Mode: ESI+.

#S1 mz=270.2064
198.1847(100.0) C12H24NO+ (C3H4O2 lost)
180.1740(27.0) C12H22N+ (C3H6O3 lost)
224.2005(21.0) C14H26NO+ (CH2O2 lost)
95.0859(19.1) C7H11+ (C8H17NO3 lost)
81.0704(14.2) C6H9+ (C9H19NO3 lost)
57.0708(10.2) C4H9+
270.2058(9.4) C15H28NO3+ precursor
109.1013(9.4) C8H13+ (C7H15NO3 lost)
83.0861(8.5) C6H11+ (C9H17NO3 lost)
242.2113(6.8) C14H28NO2+ (CO lost)
196.2055(6.5) C13H26N+ (C2H2O3 lost)
175.1477(5.8) C13H19+ (C2H9NO3 lost)
85.1015(5.8) C6H13+ (C9H15NO3 lost)
83.0499(5.7) C5H7O+ (C10H21NO2 lost)
121.1011(5.4) C9H13+ (C6H15NO3 lost)
163.1473(5.3) C12H19+ (C3H9NO3 lost)
97.1016(5.3) C7H13+ (C8H15NO3 lost)
100.0395(5.3) C4H6NO2+ (C11H22O lost)
71.0862(4.8) C5H11+ (C10H17NO3 lost)
69.0707(4.7) C5H9+
84.0451(4.3) C4H6NO+ (C11H22O2 lost)
67.0551(4.3) C5H7+
-> Likely formula C15H27NO3 ([M+H]+, ion C15H28NO3+). Estimated probability 0.73. Observed at 3748 s.

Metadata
Sample origin: Streptomyces coelicolor
MS platform: Diones UltiMate 3000
Preparation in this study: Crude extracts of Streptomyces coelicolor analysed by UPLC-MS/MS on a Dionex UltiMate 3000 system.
Study design: UPLC-MS/MS of crude extracts from Streptomyces coelicolor strains, apparently including mutants named actAB, soxR and 511, 145.
Project: Streptomyces data August 2019
